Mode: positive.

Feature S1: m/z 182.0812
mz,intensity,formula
84.081,3,
86.097,3,
87.044,17,
91.054,6,C7H7+ loss of C2H5NO3
95.049,2,C6H7O+ loss of C3H5NO2
96.044,18,
119.049,21,C8H7O+ loss of CH5NO2
123.044,37,C7H7O2+ loss of C2H5NO
124.047,3,
128.019,3,
136.076,100,C8H10NO+ loss of CH2O2
137.079,10,
147.044,20,C9H7O2+ loss of H2O + NH3
148.048,2,
165.055,44,C9H9O3+ loss of NH3
166.058,5,
182.081,12,precursor
Neutral formula C9H11NO3 ([M+H]+); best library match Tyrosine, SMILES O=C(O)C(N)Cc1ccc(O)cc1. Regioisomers cannot be ruled out by MS2. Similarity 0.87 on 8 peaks. It comes off at 19 s.

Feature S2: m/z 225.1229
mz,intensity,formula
60.045,9,C2H6NO+ loss of C9H11NO2
70.065,19,C4H8N+ loss of C7H9NO3
72.081,18,C4H10N+ loss of C7H7NO3
83.061,15,C4H7N2+ loss of C7H10O3
84.045,11,C4H6NO+ loss of C7H11NO2
84.081,100,C5H10N+ loss of C6H7NO3
85.029,35,C4H5O2+ loss of C7H12N2O
85.065,12,C5H9O+ loss of C6H8N2O2
86.097,33,C5H12N+ loss of C6H5NO3
87.044,22,C4H7O2+ loss of C7H10N2O
96.044,96,C5H6NO+ loss of C6H11NO2
97.029,11,C5H5O2+ loss of C6H12N2O
110.071,28,
112.051,11,
129.102,19,C6H13N2O+ loss of C5H4O2
130.050,9,C5H8NO3+ loss of C6H9N
130.086,44,C6H12NO2+ loss of C5H5NO
131.034,8,
137.046,8,
140.034,62,C6H6NO3+ loss of C5H11N
147.113,10,
156.077,20,
165.055,7,C9H9O3+ loss of C2H8N2
180.101,14,
190.086,7,C11H12NO2+ loss of H2O + NH3
208.094,7,
209.129,25,
225.123,60,precursor
Ion formula C11H17N2O3+; adduct and structure open. Class: Carboxylic acids and derivatives. (p = 0.98). It comes off at 21 s.

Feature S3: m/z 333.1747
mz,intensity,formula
60.045,44,C2H6NO+
70.065,21,C4H8N+
72.081,93,C4H10N+
74.060,33,C3H8NO+
84.045,17,C4H6NO+
84.081,43,C5H10N+
86.097,100,C5H12N+
87.055,27,C3H7N2O+
90.055,18,C3H8NO2+
105.066,21,C3H9N2O2+
116.071,19,C5H10NO2+
118.086,38,C5H12NO2+
126.055,17,C6H8NO2+
129.102,19,C6H13N2O+
133.061,30,C4H9N2O3+
144.066,20,C6H10NO3+ loss of C7H15N3O3
149.060,19,C9H9O2+ loss of C4H16N4O4
154.050,16,C7H8NO3+ loss of C6H17N3O3
171.076,30,C7H11N2O3+ loss of C6H14N2O3
173.129,75,C8H17N2O2+ loss of C5H8N2O4
183.113,26,C9H15N2O2+ loss of C4H10N2O4
187.108,32,C8H15N2O3+ loss of C5H10N2O3
189.087,49,C7H13N2O4+ loss of C6H12N2O2
200.140,33,C9H18N3O2+ loss of C4H7NO4
201.124,81,C9H17N2O3+ loss of C4H8N2O3
216.098,38,C8H14N3O4+ loss of C5H11NO2
217.082,40,C8H13N2O5+ loss of C5H12N2O
229.118,22,C10H17N2O4+ loss of C3H8N2O2
Ion C13H25N4O6+, likely [M+H]+ of C13H24N4O6; structure open. (p = 0.98). It comes off at 26 s.

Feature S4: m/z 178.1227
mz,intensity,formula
58.066,20,C3H8N+ loss of C8H8O
59.073,2,
70.065,4,C4H8N+ loss of C7H8O
72.081,2,
73.029,3,
84.081,7,C5H10N+ loss of C6H6O
86.097,5,C5H12N+ loss of C6H4O
91.054,10,C7H7+ loss of C4H9NO
105.034,1,
110.072,1,
119.049,45,C8H7O+ loss of C3H9N
120.053,4,
128.951,2,
129.102,1,
132.081,3,C9H10N+ loss of C2H6O
135.945,1,
146.961,1,
160.051,1,
160.076,2,
178.123,100,precursor
Ion formula C11H16NO+; adduct and structure open. (p = 1.00). It comes off at 32 s.
Ranked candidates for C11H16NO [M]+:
  0.38 (2-formylphenyl)methyl-trimethylazanium, C[N+](C)(C)Cc1ccccc1C=O
  0.18 (3-formylphenyl)methyl-trimethylazanium, C[N+](C)(C)Cc1cccc(C=O)c1
  0.08 trimethyl(phenacyl)azanium, C[N+](C)(C)CC(=O)c1ccccc1
  0.05 (4-formylphenyl)methyl-trimethylazanium, C[N+](C)(C)Cc1ccc(C=O)cc1
  0.31 not listed

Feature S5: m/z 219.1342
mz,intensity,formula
60.045,100,C2H6NO+ loss of C7H13NO3
61.048,2,
69.070,2,C5H9+ loss of C4H10N2O4
72.081,13,C4H10N+ loss of C5H9NO4
73.084,7,
74.060,2,C3H8NO+ loss of C6H11NO3
86.097,85,C5H12N+ loss of C4H7NO4
87.055,9,C3H7N2O+ loss of C6H12O3
87.100,5,
105.066,4,C3H9N2O2+ loss of C6H10O2
128.107,9,C7H14NO+ loss of C2H5NO3
132.102,95,C6H14NO2+ loss of C3H5NO2
133.105,7,
173.129,91,C8H17N2O2+ loss of CH2O2
174.132,8,
201.123,10,C9H17N2O3+ loss of H2O
219.134,21,precursor
Putatively Serylleucine (C9H18N2O4, [M+H]+): CC(C)CC(NC(=O)C(N)CO)C(=O)O The isomer Ser-Ile (CCC(C)C(NC(=O)C(N)CO)C(=O)O) fits about as well. It comes off at 32 s.

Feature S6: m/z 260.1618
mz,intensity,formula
69.070,5,C5H9+ loss of C6H13N3O4
72.081,3,
75.056,6,C2H7N2O+ loss of C9H15NO3
83.061,17,C4H7N2+ loss of C7H15NO4
84.045,18,C4H6NO+ loss of C7H16N2O3
84.081,7,C5H10N+ loss of C6H12N2O4
86.097,100,C5H12N+ loss of C6H10N2O4
87.100,5,
96.044,6,C5H6NO+ loss of C6H16N2O3
101.071,4,
129.066,11,C5H9N2O2+ loss of C6H13NO2
129.102,3,
132.102,14,C6H14NO2+ loss of C5H8N2O2
143.118,39,C7H15N2O+ loss of C4H7NO3
144.122,4,
145.073,3,
147.076,5,C5H11N2O3+ loss of C6H11NO
147.113,3,
157.134,9,C8H17N2O+ loss of C3H5NO3
165.055,3,
171.113,13,C8H15N2O2+ loss of C3H7NO2
196.145,10,C10H18N3O+ loss of CH2O2 + H2O
197.129,35,C10H17N2O2+ loss of CH5NO2
198.132,4,
214.143,8,
242.151,46,C11H20N3O3+ loss of H2O
243.134,18,C11H19N2O4+ loss of NH3
243.154,4,
Ion C11H22N3O4+, likely [M+H]+ of C11H21N3O4; structure open. (p = 0.97). It comes off at 33 s.
Ranked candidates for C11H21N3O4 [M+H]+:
  0.10 Gln-Ile, CCC(C)C(NC(=O)C(N)CCC(N)=O)C(=O)O
  0.06 Gln-Leu, CC(C)CC(NC(=O)C(N)CCC(N)=O)C(=O)O
  0.84 not listed

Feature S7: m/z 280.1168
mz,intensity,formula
70.065,100,C4H8N+
71.069,5,
72.081,9,C4H10N+
84.045,4,
84.081,8,C5H10N+ loss of C9H8O5
86.097,9,C5H12N+ loss of C9H6O5
87.032,4,
91.054,4,C7H7+ loss of C7H11NO5
104.053,5,
120.081,82,
130.065,3,
130.086,3,
131.058,8,
132.081,7,C9H10N+ loss of C5H8O5
133.032,4,
144.081,4,
150.058,7,
156.081,4,C11H10N+ loss of C3H8O5
166.086,3,
198.091,4,
215.148,4,
216.103,4,C13H14NO2+ loss of CH2O2 + H2O
234.113,28,C13H16NO3+ loss of CH2O2
235.116,4,
243.142,3,
261.153,5,
262.107,12,C14H16NO4+ loss of H2O
280.116,13,precursor
Ion formula C14H18NO5+; adduct and structure open. Possibly formed in the source. (p = 0.99). It comes off at 33 s.

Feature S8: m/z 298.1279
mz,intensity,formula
85.029,4,C4H5O2+
87.032,7,
91.054,11,C7H7+
108.045,4,
120.081,47,
121.084,5,
130.065,10,C9H8N+ loss of C5H12O6
131.049,4,C9H7O+ loss of C5H13NO5
131.058,20,
132.081,27,C9H10N+ loss of C5H10O6
144.081,11,C10H10N+ loss of C4H10O6
156.081,10,C11H10N+ loss of C3H10O6
162.092,5,C10H12NO+ loss of C4H8O5
166.086,12,C9H12NO2+ loss of C5H8O4
170.096,3,C12H12N+ loss of C2H8O6
174.092,5,C11H12NO+ loss of C3H8O5
178.086,9,C10H12NO2+ loss of C4H8O4
192.102,3,C11H14NO2+ loss of C3H6O4
198.092,12,C13H12NO+ loss of CH8O5
216.102,15,C13H14NO2+ loss of CH6O4
234.113,95,C13H16NO3+ loss of CH2O2 + H2O
235.116,16,
244.097,6,C14H14NO3+ loss of 3 H2O
252.123,13,C13H18NO4+ loss of CH2O2
262.107,57,C14H16NO4+ loss of 2 H2O
263.111,10,
280.118,100,C14H18NO5+ loss of H2O
281.121,17,
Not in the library, but it fragments like a known compound (O=CC(NC(Cc1ccccc1)C(=O)O)C(O)C(O)C(O)CO) offset by -30.0106 = -CH2O. That gives C14H19NO6 ([M+H]+). The formula is firmer than the structure. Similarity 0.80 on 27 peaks. It comes off at 34 s.

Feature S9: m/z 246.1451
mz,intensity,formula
69.070,17,C5H9+ loss of C5H11N3O4
70.065,5,C4H8N+ loss of C6H12N2O4
84.081,5,C5H10N+ loss of C5H10N2O4
85.040,5,C3H5N2O+ loss of C7H15NO3
86.097,100,C5H12N+ loss of C5H8N2O4
87.055,25,C3H7N2O+ loss of C7H13NO3
88.039,41,C3H6NO2+ loss of C7H14N2O2
98.024,9,C4H4NO2+ loss of C6H16N2O2
104.053,10,
110.024,14,C5H4NO2+ loss of C5H16N2O2
113.107,6,C6H13N2+ loss of C4H7NO4
116.071,15,C5H10NO2+ loss of C5H10N2O2
124.039,6,C6H6NO2+ loss of C4H14N2O2
132.102,68,C6H14NO2+ loss of C4H6N2O2
141.102,53,C7H13N2O+ loss of C3H7NO3
143.118,8,C7H15N2O+ loss of C3H5NO3
155.118,6,C8H15N2O+ loss of C2H5NO3
156.102,13,C8H14NO2+ loss of C2H6N2O2
166.086,65,C9H12NO2+ loss of CH8N2O2
169.097,6,C8H13N2O2+ loss of C2H7NO2
183.113,15,C9H15N2O2+ loss of CH5NO2
184.097,6,C9H14NO3+ loss of CH6N2O
187.108,39,C8H15N2O3+ loss of C2H5NO
200.141,10,
201.123,74,C9H17N2O3+ loss of CH3NO
212.092,59,
213.095,5,
229.118,26,C10H17N2O4+ loss of NH3
Ion C10H20N3O4+, likely [M+H]+ of C10H19N3O4; structure open. Class: Carboxylic acids and derivatives. (p = 0.98). It comes off at 36 s.
Ranked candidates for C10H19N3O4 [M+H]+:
  0.07 Asparaginyl-Isoleucine, CCC(C)C(NC(=O)C(N)CC(N)=O)C(=O)O
  0.05 Asn-Leu, CC(C)CC(NC(=O)C(N)CC(N)=O)C(=O)O
  0.88 not listed

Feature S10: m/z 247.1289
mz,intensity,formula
69.070,17,C5H9+ loss of C5H10N2O5
70.065,6,C4H8N+ loss of C6H11NO5
86.097,100,C5H12N+ loss of C5H7NO5
87.055,20,C3H7N2O+ loss of C7H12O4
87.100,5,
88.039,45,C3H6NO2+ loss of C7H13NO3
98.024,10,C4H4NO2+ loss of C6H15NO3
104.053,11,
110.024,12,C5H4NO2+ loss of C5H15NO3
113.107,6,C6H13N2+ loss of C4H6O5
116.071,18,C5H10NO2+ loss of C5H9NO3
124.039,6,C6H6NO2+ loss of C4H13NO3
132.102,67,C6H14NO2+ loss of C4H5NO3
141.102,49,C7H13N2O+ loss of C3H6O4
155.118,6,C8H15N2O+ loss of C2H4O4
156.102,12,C8H14NO2+ loss of C2H5NO3
166.086,58,C9H12NO2+ loss of CH7NO3
167.090,7,
183.113,13,C9H15N2O2+ loss of CH2O2 + H2O
184.097,6,C9H14NO3+ loss of CH5NO2
187.108,35,C8H15N2O3+ loss of C2H4O2
200.141,8,
201.123,77,C9H17N2O3+ loss of CH2O2
202.127,8,
212.092,50,C10H14NO4+ loss of H2O + NH3
213.095,6,
229.118,19,C10H17N2O4+ loss of H2O
247.129,13,precursor
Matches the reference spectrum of aspartylleucine. Formula C10H18N2O5, ion [M+H]+, structure CC(C)CC(NC(=O)C(N)CC(=O)O)C(=O)O. Stereochemistry is not determined. It comes off at 37 s.

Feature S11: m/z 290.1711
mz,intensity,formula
60.045,7,C2H6NO+
69.045,9,C3H5N2+
70.066,14,C4H8N+
72.081,9,C4H10N+
74.060,30,C3H8NO+
84.045,4,C4H6NO+
84.081,13,C5H10N+
86.060,30,C4H8NO+
86.097,100,C5H12N+
87.100,7,
96.044,6,C5H6NO+ loss of C7H18N2O4
110.071,7,C5H8N3+ loss of C7H16O5
113.071,30,C5H9N2O+ loss of C7H15NO4
116.071,5,C5H10NO2+ loss of C7H14N2O3
120.066,7,
120.081,12,
129.102,7,C6H13N2O+ loss of C6H11NO4
131.082,69,C5H11N2O2+ loss of C7H13NO3
132.102,49,C6H14NO2+ loss of C6H10N2O3
136.076,4,C8H10NO+ loss of C4H14N2O4
141.066,7,C6H9N2O2+ loss of C6H15NO3
143.118,31,C7H15N2O+ loss of C5H9NO4
159.077,51,C6H11N2O3+ loss of C6H13NO2
171.113,6,C8H15N2O2+ loss of C4H9NO3
173.129,16,C8H17N2O2+ loss of C4H7NO3
201.123,6,C9H17N2O3+ loss of C3H7NO2
233.149,4,C10H21N2O4+ loss of C2H3NO
272.160,17,C12H22N3O4+ loss of H2O
Ion C12H24N3O5+, likely [M+H]+ of C12H23N3O5; structure open. (p = 0.96). It comes off at 41 s.
Ranked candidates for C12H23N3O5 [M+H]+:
  0.29 Thr-Gly-Leu, CC(C)CC(NC(=O)CNC(=O)C(N)C(C)O)C(=O)O
  0.13 Thr-Gly-Ile, CCC(C)C(NC(=O)CNC(=O)C(N)C(C)O)C(=O)O
  0.58 not listed

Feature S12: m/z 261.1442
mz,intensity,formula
84.045,67,C4H6NO+ loss of C7H15NO4
84.081,2,
85.048,3,
86.097,97,C5H12N+ loss of C6H9NO5
87.100,5,
101.071,7,C4H9N2O+ loss of C7H12O4
102.055,18,C4H8NO2+ loss of C7H13NO3
129.066,13,C5H9N2O2+ loss of C6H12O3
132.102,100,C6H14NO2+ loss of C5H7NO3
133.105,7,
141.066,9,C6H9N2O2+ loss of C5H12O3
143.118,5,C7H15N2O+ loss of C4H6O4
197.128,96,C10H17N2O2+ loss of CH2O2 + H2O
198.132,13,
216.123,4,
225.124,8,C11H17N2O3+ loss of 2 H2O
242.150,3,
243.134,75,C11H19N2O4+ loss of H2O
244.137,11,
Ion C11H21N2O5+, likely [M+H]+ of C11H20N2O5; structure open. (p = 0.99). It comes off at 42 s.
Ranked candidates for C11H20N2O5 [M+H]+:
  0.43 glutamylisoleucine, CCC(C)C(NC(=O)C(N)CCC(=O)O)C(=O)O
  0.03 Glu-Leu, CC(C)CC(NC(=O)C(N)CCC(=O)O)C(=O)O
  0.03 gamma-Glu-Ile, CCC(C)C(NC(=O)CCC(N)C(=O)O)C(=O)O
  0.51 not listed

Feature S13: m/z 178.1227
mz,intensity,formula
55.935,2,
58.066,19,C3H8N+ loss of C8H8O
59.073,2,
70.066,5,C4H8N+ loss of C7H8O
71.049,4,C4H7O+ loss of C7H9N
73.029,9,
75.027,11,
76.040,2,
84.081,6,C5H10N+ loss of C6H6O
86.097,2,
88.022,2,
88.969,1,
91.054,10,C7H7+ loss of C4H9NO
105.034,3,C7H5O+ loss of C4H11N
113.060,3,
116.071,2,
119.049,47,C8H7O+ loss of C3H9N
120.053,4,
128.951,7,
129.102,3,
135.946,3,
137.059,2,
146.962,4,
149.012,2,
153.956,2,
155.975,2,
158.961,1,
178.123,100,precursor
Ion C11H16NO+, likely [M+H]+ of C11H15NO; structure open. (p = 0.96). It comes off at 43 s.

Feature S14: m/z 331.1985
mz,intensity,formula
70.065,7,C4H8N+
72.081,38,C4H10N+
84.045,4,C4H6NO+
84.081,8,C5H10N+
86.097,100,C5H12N+
102.055,4,C4H8NO2+
116.071,3,
118.086,3,
120.066,3,
129.102,4,
132.102,7,C6H14NO2+ loss of C8H13N3O3
141.102,3,
149.060,20,C9H9O2+ loss of C5H18N4O3
154.098,4,
155.082,3,
157.134,6,C8H17N2O+ loss of C6H10N2O4
169.097,4,
185.165,46,C10H21N2O+ loss of C4H6N2O4
186.124,15,C8H16N3O2+ loss of C6H11NO3
199.181,5,C11H23N2O+ loss of C3H4N2O4
201.087,6,C8H13N2O4+ loss of C6H14N2O
201.123,4,
213.160,18,C11H21N2O2+ loss of C3H6N2O3
214.119,4,
215.139,11,C10H19N2O3+ loss of C4H8N2O2
219.133,3,
243.134,7,C11H19N2O4+ loss of C3H8N2O
313.188,3,
Ion C14H27N4O5+, likely [M+H]+ of C14H26N4O5; structure open. (p = 0.97). It comes off at 47 s.

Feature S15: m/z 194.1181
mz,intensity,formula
58.066,12,C3H8N+ loss of C8H8O2
69.070,5,C5H9+ loss of C6H7NO2
70.065,14,C4H8N+ loss of C7H8O2
72.081,4,C4H10N+ loss of C7H6O2
84.081,11,C5H10N+ loss of C6H6O2
86.096,10,C5H12N+ loss of C6H4O2
87.044,4,C4H7O2+ loss of C7H9N
89.060,60,
107.049,3,
107.070,3,
120.044,85,C7H6NO+ loss of C4H10O
120.081,5,
124.043,10,
133.029,3,
133.086,13,
135.044,39,C8H7O2+ loss of C3H9N
144.102,6,C7H14NO2+ loss of C4H2
145.029,6,
147.092,4,
148.112,7,C10H14N+ loss of CH2O2
149.012,3,
149.060,4,C9H9O2+ loss of C2H7N
153.055,5,
161.129,3,
166.087,3,
170.974,5,
177.055,14,
194.118,100,precursor
Ion formula C11H16NO2+; adduct and structure open. (p = 0.93). It comes off at 47 s.
Ranked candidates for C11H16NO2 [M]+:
  0.10 (4-carboxyphenyl)methyl-trimethylazanium, C[N+](C)(C)Cc1ccc(C(=O)O)cc1
  0.90 not listed

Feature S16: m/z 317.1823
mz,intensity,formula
70.065,14,C4H8N+
72.081,8,C4H10N+
83.061,9,C4H7N2+
84.045,15,C4H6NO+
84.081,9,C5H10N+
86.097,100,C5H12N+
87.055,8,C3H7N2O+
102.055,7,C4H8NO2+
113.071,10,C5H9N2O+
124.039,16,C6H6NO2+ loss of C7H19N3O3
132.102,48,C6H14NO2+ loss of C7H11N3O3
140.082,10,C6H10N3O+ loss of C7H15NO4
141.066,52,C6H9N2O2+ loss of C7H16N2O3
143.118,11,C7H15N2O+ loss of C6H10N2O4
158.093,42,C6H12N3O2+ loss of C7H13NO3
159.077,29,C6H11N2O3+ loss of C7H14N2O2
168.077,12,C7H10N3O2+ loss of C6H15NO3
169.061,14,C7H9N2O3+ loss of C6H16N2O2
173.129,8,C8H17N2O2+ loss of C5H8N2O3
186.087,41,C7H12N3O3+ loss of C6H13NO2
187.072,21,C7H11N2O4+ loss of C6H14N2O
189.123,9,C8H17N2O3+ loss of C5H8N2O2
201.123,10,C9H17N2O3+ loss of C4H8N2O2
203.139,9,C9H19N2O3+ loss of C4H6N2O2
237.123,8,C12H17N2O3+ loss of CH8N2O2
254.150,12,C12H20N3O3+ loss of CH5NO2
283.128,7,
299.171,20,C13H23N4O4+ loss of H2O
Ion C13H25N4O5+, likely [M+H]+ of C13H24N4O5; structure open. (p = 0.99). It comes off at 48 s.
Ranked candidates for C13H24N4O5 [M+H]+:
  0.11 Asn-Ala-Ile, CCC(C)C(NC(=O)C(C)NC(=O)C(N)CC(N)=O)C(=O)O
  0.11 Asn-Ala-Leu, CC(C)CC(NC(=O)C(C)NC(=O)C(N)CC(N)=O)C(=O)O
  0.78 not listed

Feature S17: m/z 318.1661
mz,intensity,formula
70.065,6,C4H8N+
72.081,21,C4H10N+
74.060,8,C3H8NO+
84.045,14,C4H6NO+
84.081,6,C5H10N+
86.097,96,C5H12N+
88.039,7,C3H6NO2+
101.071,16,C4H9N2O+
102.055,11,C4H8NO2+
124.039,13,C6H6NO2+ loss of C7H18N2O4
128.107,7,C7H14NO+ loss of C6H10N2O5
129.102,10,C6H13N2O+ loss of C7H11NO5
132.102,60,C6H14NO2+ loss of C7H10N2O4
141.066,55,C6H9N2O2+ loss of C7H15NO4
143.118,14,C7H15N2O+ loss of C6H9NO5
158.093,14,C6H12N3O2+ loss of C7H12O4
159.077,87,C6H11N2O3+ loss of C7H13NO3
168.077,7,C7H10N3O2+ loss of C6H14O4
173.129,100,C8H17N2O2+ loss of C5H7NO4
174.132,9,
186.087,13,C7H12N3O3+ loss of C6H12O3
187.071,44,C7H11N2O4+ loss of C6H13NO2
189.123,9,C8H17N2O3+ loss of C5H7NO3
201.123,30,C9H17N2O3+ loss of C4H7NO3
203.139,8,C9H19N2O3+ loss of C4H5NO3
211.087,7,
299.171,10,
301.118,9,
Ion C13H24N3O6+, likely [M+H]+ of C13H23N3O6; structure open. (p = 0.98). It comes off at 51 s.

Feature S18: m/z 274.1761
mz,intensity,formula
72.081,40,C4H10N+
84.081,3,
86.097,7,C5H12N+ loss of C7H12N2O4
115.087,4,
118.086,12,C5H12NO2+ loss of C7H12N2O2
128.107,3,
129.102,100,C6H13N2O+ loss of C6H11NO3
130.106,7,
132.102,2,
157.097,25,C7H13N2O2+ loss of C5H11NO2
158.101,2,
Ion C12H24N3O4+, likely [M+H]+ of C12H23N3O4; structure open. (p = 0.99). It comes off at 51 s.
Ranked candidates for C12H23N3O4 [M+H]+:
  0.45 Gly-Val-Val, CC(C)C(NC(=O)C(NC(=O)CN)C(C)C)C(=O)O
  0.05 Val-Gly-Val, CC(C)C(N)C(=O)NCC(=O)NC(C(=O)O)C(C)C
  0.50 not listed

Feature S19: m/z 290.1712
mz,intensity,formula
60.045,18,C2H6NO+
70.066,6,C4H8N+
72.081,4,
74.060,4,C3H8NO+
83.060,2,
84.081,8,C5H10N+
86.060,14,C4H8NO+
86.097,41,C5H12N+
87.055,10,C3H7N2O+
87.100,3,
105.070,5,C8H9+ loss of C4H15N3O5
110.071,2,
113.071,5,C5H9N2O+ loss of C7H15NO4
116.071,3,
120.081,3,
130.087,3,
131.082,100,C5H11N2O2+ loss of C7H13NO3
132.085,5,
132.102,37,C6H14NO2+ loss of C6H10N2O3
133.105,2,
140.107,4,
146.081,9,C6H12NO3+ loss of C6H12N2O2
159.077,56,C6H11N2O3+ loss of C6H13NO2
160.081,4,
173.129,4,C8H17N2O2+ loss of C4H7NO3
203.139,8,C9H19N2O3+ loss of C3H5NO2
219.134,7,C9H19N2O4+ loss of C3H5NO
245.148,2,
Ion C12H24N3O5+, likely [M+H]+ of C12H23N3O5; structure open. (p = 0.96). It comes off at 52 s.
Ranked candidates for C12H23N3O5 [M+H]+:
  0.14 Gly-Thr-Leu, CC(C)CC(NC(=O)C(NC(=O)CN)C(C)O)C(=O)O
  0.03 Gly-Thr-Ile, CCC(C)C(NC(=O)C(NC(=O)CN)C(C)O)C(=O)O
  0.83 not listed

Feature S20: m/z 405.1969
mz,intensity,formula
60.045,41,C2H6NO+
70.065,34,C4H8N+
72.081,70,C4H10N+
74.060,50,C3H8NO+
84.045,31,C4H6NO+
84.081,25,C5H10N+
86.097,100,C5H12N+
102.055,64,C4H8NO2+
117.066,18,C4H9N2O2+
132.102,38,C6H14NO2+
141.066,15,C6H9N2O2+
145.061,42,C5H9N2O3+
159.076,17,C6H11N2O3+
175.087,14,C10H11N2O+
187.071,19,C7H11N2O4+
187.144,16,C9H19N2O2+
189.124,14,C8H17N2O3+
197.129,14,C10H17N2O2+
202.083,17,C7H12N3O4+
215.139,26,C10H19N2O3+ loss of C6H10N2O5
217.119,15,C9H17N2O4+ loss of C7H12N2O4
228.099,13,C9H14N3O4+ loss of C7H15NO4
243.134,23,C11H19N2O4+ loss of C5H10N2O4
251.139,20,C13H19N2O3+ loss of C3H10N2O5
256.092,16,C10H14N3O5+ loss of C6H15NO3
267.146,16,
274.102,38,C10H16N3O6+ loss of C6H13NO2
386.202,13,
Ion C16H29N4O8+, likely [M+H]+ of C16H28N4O8; structure open. (p = 0.91). It comes off at 54 s.

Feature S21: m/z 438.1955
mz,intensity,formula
69.034,14,C4H5O+
70.065,70,C4H8N+
72.081,27,C4H10N+
74.060,11,C3H8NO+
84.045,14,C4H6NO+
84.081,27,C5H10N+
86.097,42,C5H12N+
88.039,12,C3H6NO2+
97.028,50,C5H5O2+
102.055,11,C4H8NO2+
110.071,22,
115.039,41,C5H7O3+
120.081,50,
130.065,12,C9H8N+
130.086,13,C6H12NO2+
132.102,12,C6H14NO2+
136.076,16,C8H10NO+
157.050,19,C7H9O4+
175.060,12,C7H11O5+
187.108,12,
200.128,47,C10H18NO3+
210.092,18,C14H12NO+
210.113,15,C11H16NO3+
228.123,22,C11H18NO4+
246.134,100,C11H20NO5+ loss of C7H12O6
247.137,12,
279.134,16,
420.184,22,C18H30NO10+ loss of H2O
The ion is best explained as C18H32NO11+. It comes off at 55 s.

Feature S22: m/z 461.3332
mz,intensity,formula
55.055,3,
60.045,3,
70.066,6,C4H8N+
72.081,100,C4H10N+
73.084,3,
74.060,4,
84.045,5,C4H6NO+
84.081,3,
86.097,55,C5H12N+
87.055,4,C3H7N2O+
87.100,3,
101.071,4,
102.055,4,
116.071,5,C5H10NO2+
118.087,2,
129.066,3,
129.103,2,
132.102,15,C6H14NO2+
173.128,4,
185.165,7,C10H21N2O+
187.108,3,
201.124,3,
216.099,2,
229.119,2,
229.155,3,
231.171,66,C11H23N2O3+
232.174,8,
331.125,3,
Ion formula C22H45N4O6+; adduct and structure open. (p = 0.98). It comes off at 55 s.

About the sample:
Sample origin: Mus musculus
Acquired on: QExactive
Sample: material: feces; strain: DBA/2J; time: 2 weeks
Dataset: Mouse Paroxetine administration
MassIVE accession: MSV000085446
